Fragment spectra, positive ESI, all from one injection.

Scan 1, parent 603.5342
picco 55.0548 int. 23 "C4H7+", picco 57.0705 int. 22 "C4H9+", picco 67.0548 int. 57 "C5H7+", picco 69.0704 int. 65 "C5H9+", picco 81.0703 int. 85 "C6H9+", picco 83.0859 int. 72 "C6H11+", picco 95.0859 int. 100 "C7H11+", picco 97.1015 int. 68 "C7H13+", picco 109.1012 int. 44 "C8H13+", picco 111.1169 int. 31 "C8H15+",
picco 121.1011 int. 58 "C9H13+", picco 123.1166 int. 32 "C9H15+", picco 135.1167 int. 63 "C10H15+", picco 302.7940 int. 27
-> Ion formula C39H71O4+; adduct and structure open. Class: Glycerolipids. tR 21.5 min. CE 30.

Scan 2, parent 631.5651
picco 57.0705 int. 25 "C4H9+", picco 67.0548 int. 47 "C5H7+", picco 69.0704 int. 74 "C5H9+", picco 81.0703 int. 73 "C6H9+", picco 83.0859 int. 84 "C6H11+", picco 95.0858 int. 100 "C7H11+", picco 97.1014 int. 63 "C7H13+", picco 107.0857 int. 19 "C8H11+", picco 109.1013 int. 62 "C8H13+", picco 111.1169 int. 28 "C8H15+",
picco 121.1012 int. 46 "C9H13+", picco 123.1168 int. 29 "C9H15+", picco 135.1167 int. 43 "C10H15+", picco 631.5642 int. 20 "precursor"
-> Ion formula C41H75O4+; adduct and structure open. Class: Glycerolipids. tR 21.5 min. CE 30.

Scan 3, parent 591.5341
picco 57.0705 int. 77 "C4H9+", picco 67.0548 int. 31 "C5H7+", picco 69.0705 int. 52 "C5H9+", picco 71.0861 int. 63 "C5H11+", picco 81.0703 int. 64 "C6H9+", picco 83.0860 int. 88 "C6H11+", picco 85.1016 int. 55 "C6H13+", picco 95.0858 int. 100 "C7H11+", picco 97.1015 int. 54 "C7H13+", picco 109.1013 int. 57 "C8H13+",
picco 121.1012 int. 28 "C9H13+", picco 123.1168 int. 31 "C9H15+", picco 135.1166 int. 38 "C10H15+", picco 302.7857 int. 42
-> C38H71O4+; most likely C38H72O5 as [M+H-H2O]+. No structure assigned. Class: Glycerolipids. tR 21.5 min. CE 30.

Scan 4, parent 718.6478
picco 62.0933 int. 20, picco 119.0736 int. 10 "C8H9N+•", picco 124.1316 int. 10, picco 135.1167 int. 20 "C10H15+", picco 161.1324 int. 18 "C12H17+", picco 169.1306 int. 11, picco 215.1787 int. 14, picco 302.7838 int. 21, picco 302.8026 int. 20, picco 369.3509 int. 73,
picco 384.3246 int. 100, picco 401.3517 int. 15, picco 422.8040 int. 11, picco 622.8766 int. 12
-> CE 22:4, C49H80O2, [M+NH4]+; cholesteryl ester by its class-specific fragments. tR 21.5 min. CE 30.

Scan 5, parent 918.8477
picco 67.0548 int. 33 "C5H7+", picco 69.0704 int. 37 "C5H9+", picco 71.0861 int. 54 "C5H11+", picco 81.0704 int. 67 "C6H9+", picco 83.0860 int. 69 "C6H11+", picco 85.1015 int. 46 "C6H13+", picco 95.0858 int. 100 "C7H11+", picco 97.1014 int. 64 "C7H13+", picco 109.1013 int. 72 "C8H13+", picco 121.1012 int. 36 "C9H13+",
picco 123.1168 int. 37 "C9H15+", picco 135.1166 int. 39 "C10H15+", picco 302.7875 int. 33, picco 619.5657 int. 55 "C40H75O4+"
-> Level 3: TG 55:2 | C58H108O6 | [M+NH4]+. Only the total of carbons and double bonds is known. tR 21.5 min. CE 30.

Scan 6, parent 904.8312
picco 67.0547 int. 26 "C5H7+", picco 71.0859 int. 52 "C5H11+", picco 81.0704 int. 93 "C6H9+", picco 83.0858 int. 55 "C6H11+", picco 85.1015 int. 28 "C6H13+", picco 95.0858 int. 100 "C7H11+", picco 97.1013 int. 40 "C7H13+", picco 109.1013 int. 87 "C8H13+", picco 111.1169 int. 32 "C8H15+", picco 123.1167 int. 46 "C9H15+",
picco 135.1167 int. 37 "C10H15+", picco 302.7886 int. 88, picco 603.5305 int. 32, picco 605.5447 int. 57
-> C57H110NO6+; most likely C57H106O6 as [M+NH4]+. No structure assigned. Class: Glycerolipids. tR 21.5 min. CE 30.

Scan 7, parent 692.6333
picco 95.0856 int. 21 "C7H11+", picco 109.1011 int. 17 "C8H13+", picco 123.1171 int. 22 "C9H15+", picco 135.1165 int. 21 "C10H15+", picco 147.1163 int. 42 "C11H15+", picco 149.1320 int. 18 "C11H17+", picco 159.8726 int. 16, picco 161.1321 int. 37 "C12H17+", picco 175.1481 int. 18 "C13H19+", picco 178.9775 int. 16,
picco 302.7798 int. 35, picco 302.8007 int. 48, picco 369.3512 int. 100, picco 447.4809 int. 17
-> [M+NH4]+ of CE 20:3, C47H78O2 (rule-based lipid annotation). tR 21.5 min. CE 30.

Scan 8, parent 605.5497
picco 57.0705 int. 76 "C4H9+", picco 67.0548 int. 39 "C5H7+", picco 69.0704 int. 63 "C5H9+", picco 71.0861 int. 80 "C5H11+", picco 81.0703 int. 76 "C6H9+", picco 83.0859 int. 68 "C6H11+", picco 85.1016 int. 42 "C6H13+", picco 95.0858 int. 100 "C7H11+", picco 97.1014 int. 66 "C7H13+", picco 109.1013 int. 53 "C8H13+",
picco 111.1170 int. 25 "C8H15+", picco 121.1011 int. 27 "C9H13+", picco 123.1166 int. 24 "C9H15+", picco 605.5500 int. 24 "precursor"
-> Ion formula C39H73O4+; adduct and structure open. Class: Glycerolipids. tR 21.5 min. CE 30.

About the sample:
Acquired on: Thermo Q Exactive HF-X Orbitrap
Sample: method: data-dependent MS2, positive mode; run type: pooled QC; material: Hep3B Cells; chromatography: Reversed phase; Thermo Accucore C30 (150 x 2.1mm,2.6um)
Study: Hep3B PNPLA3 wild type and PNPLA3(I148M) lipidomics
